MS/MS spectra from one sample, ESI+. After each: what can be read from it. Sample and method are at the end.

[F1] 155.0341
'55.9353','3'
'67.9358','1'
'72.9380','22'
'81.0342','3' C5H5O+ (C2H2O3 lost)
'90.9484','8'
'96.0214','1'
'108.9588','3'
'109.0294','4' C6H5O2+ (CH2O2 lost)
'111.0444','5' C6H7O2+ (CO2 lost)
'113.9641','19'
'127.0393','2' C6H7O3+ (CO lost)
'128.9510','1'
'131.9744','20'
'137.0236','100' C7H5O3+ (H2O lost)
'146.9615','2'
'149.9624','1'
'149.9854','1'
'155.0341','8' C7H7O4+ precursor
Level 2: 2,5-dihydroxybenzoic acid | C7H6O4 | [M+H]+ | O=C(O)c1cc(O)ccc1O. (Benzene and substituted derivatives). RT 34 s.

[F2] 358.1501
'69.0345','10' C4H5O+
'69.0376','2'
'75.0199','2'
'81.0344','2'
'85.0292','7' C4H5O2+
'87.0323','4'
'96.0447','2'
'97.0290','12' C5H5O2+
'99.0446','3'
'107.0499','11' C7H7O+
'119.0495','11' C8H7O+
'121.0657','2'
'127.0392','10' C6H7O3+
'136.0759','22' C8H10NO+
'137.0600','52' C8H9O2+
'138.0556','3'
'143.0584','5'
'144.0660','7' C6H10NO3+
'147.0447','14' C9H7O2+
'148.0762','17' C9H10NO+
'156.0657','3'
'161.0685','2'
'162.0755','2'
'178.0868','3'
'179.0704','34' C10H11O3+ (C6H13NO5 lost)
'180.1019','4'
'196.0970','23' C10H14NO3+ (C6H10O5 lost)
'208.0967','9' C11H14NO3+ (C5H10O5 lost)
'214.0847','2'
'218.0816','3'
'262.1069','6' C14H16NO4+ (C2H8O4 lost)
'274.1078','5' C15H16NO4+ (CH8O4 lost)
'280.1180','9' C14H18NO5+ (C2H6O3 lost)
'322.1288','58' C16H20NO6+ (2 H2O lost)
'340.1395','100' C16H22NO7+ (H2O lost)
'358.1487','13' C16H24NO8+ precursor
Ion C16H24NO8+, likely [M+H]+ of C16H23NO8; structure open. Class: Carboxylic acids and derivatives. Estimated probability 0.98. RT 34 s.
Structure candidates for C16H23NO8 [M+H]+, most likely first: COC(=O)C(Cc1ccc(O)cc1)NCC1(O)OC(CO)C(O)C1O (in silico), p=0.10; other, p=0.90

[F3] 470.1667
'60.9409','1'
'85.0290','3'
'95.0497','2'
'97.0290','2'
'107.0499','10' C7H7O+
'119.0494','15' C8H7O+
'123.0443','17' C7H7O2+
'127.0403','2'
'129.0549','1'
'139.0392','100' C7H7O3+
'147.0443','7' C9H7O2+
'151.0393','20' C8H7O3+
'161.0592','1'
'227.0689','2'
'245.0811','22' C14H13O4+
'255.0655','6' C15H11O4+
'273.0760','50' C15H13O5+ (C6H15NO6 lost)
'291.0864','3'
'299.9661','2'
'335.2147','2'
'433.2505','2'
Ion C21H28NO11+, likely [M+NH4]+ of C21H24O11; structure open. Estimated probability 0.98. RT 35 s.

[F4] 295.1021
'50.0210','2'
'57.0345','44' C3H5O+
'59.0500','2'
'61.0294','15' C2H5O2+
'63.0725','2'
'68.9899','1'
'69.0345','35' C4H5O+
'71.0135','7' C3H3O2+
'72.0817','2'
'73.0293','100' C3H5O2+
'81.0344','4' C5H5O+
'85.0292','58' C4H5O2+
'87.0448','6' C4H7O2+
'87.0560','2'
'91.0394','2'
'97.0291','56' C5H5O2+ (C6H14O7 lost)
'99.0448','2'
'109.0291','3'
'115.0395','71' C5H7O3+ (C6H12O6 lost)
'127.0393','12' C6H7O3+ (C5H12O6 lost)
'133.0500','15' C5H9O4+ (C6H10O5 lost)
'137.0238','5' C7H5O3+ (C4H14O6 lost)
'145.0502','13' C6H9O4+ (C5H10O5 lost)
'163.0605','2'
'181.9661','2'
'194.0453','4'
'211.0718','8'
'231.1424','3'
'241.0716','2'
'259.0942','10'
'259.1359','2'
'265.8920','2'
'271.9602','3'
'277.1024','2'
'277.1492','5'
Composition C11H19O9+; not identified further. Estimated probability 1.00. RT 37 s.

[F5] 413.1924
'70.0661','20' C4H8N+
'72.0817','12' C4H10N+
'135.0440','3'
'145.0286','6' C9H5O2+
'150.0917','11' C9H12NO+
'163.0392','100' C9H7O3+
'167.1179','11' C9H15N2O+
'180.1018','4' C10H14NO2+
'215.1395','3'
'232.0970','4' C13H14NO3+ (C6H15NO5 lost)
'234.1130','10' C13H16NO3+ (C6H13NO5 lost)
'246.0815','2'
'251.1384','3'
'329.1498','32' C18H21N2O4+ (CH8O4 lost)
'359.1617','4'
'375.9603','3'
'377.1720','4'
'395.1816','10' C19H27N2O7+ (H2O lost)
'413.1929','26' C19H29N2O8+ precursor
Ion C19H29N2O8+, likely [M+H]+ of C19H28N2O8; structure open. Estimated probability 0.97. RT 39 s.
Structure candidates for C19H28N2O8 [M+H]+, most likely first: O=C(C=Cc1ccc(O)c(O)c1)NCCCCNCC(=O)C(O)C(O)C(O)CO (in silico), p=0.17; other, p=0.83

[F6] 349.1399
'57.0344','5'
'69.0344','5'
'85.0292','18' C4H5O2+
'97.0292','5'
'103.0396','8'
'118.0654','12' C8H8N+
'127.0391','6'
'129.0701','6' C10H9+
'130.0654','38' C9H8N+
'132.0811','13' C9H10N+
'144.0810','46' C10H10N+
'146.0603','70' C9H8NO+
'156.0811','48' C11H10N+ (C6H11NO6 lost)
'168.0810','21' C12H10N+ (C5H11NO6 lost)
'170.0601','18' C11H8NO+ (C6H13NO5 lost)
'172.0605','6' C7H10NO4+ (C10H11NO2 lost)
'180.0809','7' C13H10N+ (C4H11NO6 lost)
'182.0605','8' C12H8NO+ (C5H13NO5 lost)
'183.0918','20' C12H11N2+ (C5H10O6 lost)
'184.0757','9' C12H10NO+ (C5H11NO5 lost)
'188.0708','81' C11H10NO2+ (C6H11NO4 lost)
'202.0867','16' C12H12NO2+ (C5H9NO4 lost)
'212.0712','5' C13H10NO2+ (C4H11NO4 lost)
'218.0654','13' C8H12NO6+ (C9H9N lost)
'229.0974','82' C13H13N2O2+ (C4H8O4 lost)
'230.0818','11' C13H12NO3+ (C4H9NO3 lost)
'240.1018','5' C15H14NO2+ (C2H7NO4 lost)
'258.1125','25' C15H16NO3+ (C2H5NO3 lost)
'271.1087','8'
'276.1232','25' C15H18NO4+ (C2H3NO2 lost)
'296.0922','7' C17H14NO4+ (2 H2O + NH3 lost)
'313.1191','6'
'314.1027','7' C17H16NO5+ (H2O + NH3 lost)
'331.1291','23'
'332.1132','52' C17H18NO6+ (NH3 lost)
'349.1399','100' C17H21N2O6+ precursor
Level 3: related to the [M+H]+ ion of 1-beta-D-Glucopyranosyl-L-tryptophan, NC(Cc1cn(C2OC(CO)C(O)C(O)C2O)c2ccccc12)C(=O)O, with -H2O (-18.0106 Da). 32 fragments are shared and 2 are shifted. Ion formula C17H21N2O6+. Likely change: water lost: an anhydro form, or an in-source dehydration ion of the same compound. The formula is firmer than the structure. RT 42 s.

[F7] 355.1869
'89.0392','2'
'105.0341','26' C7H5O+
'117.0341','2'
'135.0444','9' C8H7O2+
'145.0287','9' C9H5O2+
'150.0918','2'
'163.0393','100' C9H7O3+ (C8H20N2O3 lost)
'174.0916','7' C11H12NO+ (C6H15NO5 lost)
'176.1072','6' C11H14NO+ (C6H13NO5 lost)
'271.1447','12' C16H19N2O2+ (CH8O4 lost)
'301.1553','1'
'319.1663','2'
'337.1762','3'
'355.1872','7' C17H27N2O6+ precursor
Ion formula probably C17H27N2O6+. Estimated probability 0.59. RT 43 s.

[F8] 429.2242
'61.0875','3'
'70.0661','100' C4H8N+
'72.0816','22' C4H10N+
'72.8921','3'
'96.0449','4' C5H6NO+
'137.0599','35' C8H9O2+
'150.0915','26' C9H12NO+
'179.0709','8' C10H11O3+
'248.1281','6' C14H18NO3+ (C6H15NO5 lost)
'250.1435','23' C14H20NO3+ (C6H13NO5 lost)
'267.1704','6' C14H23N2O3+ (C6H10O5 lost)
'345.1811','80' C19H25N2O4+ (CH8O4 lost)
'375.1924','11' C20H27N2O5+ (3 H2O lost)
'383.8247','4'
'393.2039','8' C20H29N2O6+ (2 H2O lost)
'411.2121','17' C20H31N2O7+ (H2O lost)
'429.2238','54' C20H33N2O8+ precursor
Ion C20H33N2O8+, likely [M+H]+ of C20H32N2O8; structure open. Class: Phenols. Estimated probability 0.92. RT 43 s.
Structure candidates for C20H32N2O8 [M+H]+, most likely first: COc1cc(CCC(=O)NCCCCNCC(=O)C(O)C(O)C(O)CO)ccc1O (in silico), p=0.22; other, p=0.78

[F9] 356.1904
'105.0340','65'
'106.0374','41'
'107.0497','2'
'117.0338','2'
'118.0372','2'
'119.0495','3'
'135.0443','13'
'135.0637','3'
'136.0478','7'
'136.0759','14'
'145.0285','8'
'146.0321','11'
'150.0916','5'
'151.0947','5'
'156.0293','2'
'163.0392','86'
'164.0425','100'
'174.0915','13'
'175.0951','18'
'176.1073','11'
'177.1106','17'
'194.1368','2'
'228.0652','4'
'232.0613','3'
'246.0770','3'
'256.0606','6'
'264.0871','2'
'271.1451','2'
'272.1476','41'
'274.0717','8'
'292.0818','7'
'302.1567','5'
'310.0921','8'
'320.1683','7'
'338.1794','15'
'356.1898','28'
No confident match or formula. RT 44 s.

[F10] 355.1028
'79.0549','1'
'84.0816','2'
'89.0392','2'
'91.9637','1'
'105.0341','32' C7H5O+
'107.0496','1'
'117.0341','3'
'134.0610','1'
'135.0443','10' C8H7O2+
'145.0289','9' C9H5O2+
'150.0913','3'
'163.0392','100' C9H7O3+ (C7H12O6 lost)
'174.0919','8'
'174.1049','2'
'176.1075','11'
'193.0496','2'
'205.1339','2'
'271.1442','18'
'301.1541','2'
'308.9016','1'
'337.1759','5'
Composition C16H19O9+; not identified further. May be an in-source fragment. Estimated probability 1.00. RT 47 s.

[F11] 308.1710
'69.0344','6'
'84.0815','4'
'85.0291','7' C4H5O2+
'86.0972','34' C5H12N+
'87.0319','5'
'91.0509','4'
'97.0291','11' C5H5O2+
'99.0444','4' C5H7O2+
'102.0557','17'
'127.0392','9' C6H7O3+ (C7H19NO4 lost)
'130.1231','10'
'143.0581','6'
'146.1178','32' C7H16NO2+ (C6H10O5 lost)
'158.1176','6' C8H16NO2+ (C5H10O5 lost)
'164.1073','9' C10H14NO+ (C3H12O6 lost)
'168.1034','5'
'177.0548','7'
'212.1285','20' C11H18NO3+ (C2H8O4 lost)
'224.1286','14' C12H18NO3+ (CH8O4 lost)
'230.1399','19' C11H20NO4+ (C2H6O3 lost)
'236.9644','5'
'269.8229','5'
'272.1493','81' C13H22NO5+ (2 H2O lost)
'290.1599','100' C13H24NO6+ (H2O lost)
'308.1707','14' C13H26NO7+ precursor
Level 3: related to the [M+H]+ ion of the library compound, CC(C)CC(NC(C=O)C(O)C(O)C(O)CO)C(=O)O, with +CH2 (+14.0157 Da). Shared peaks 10, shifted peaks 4. Likely C13H25NO7, observed as [M+H]+. The scaffold is a hypothesis. RT 47 s.

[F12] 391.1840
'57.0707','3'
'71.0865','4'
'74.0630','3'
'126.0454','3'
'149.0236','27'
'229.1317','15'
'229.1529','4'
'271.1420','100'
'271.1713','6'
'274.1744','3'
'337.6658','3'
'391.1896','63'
Unknown. RT 50 s.

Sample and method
Species: Solanum tuberosum
Acquired on: Orbitrap
Extract: methanol with 1% acetic acid
Material: tuber skin (periderm)
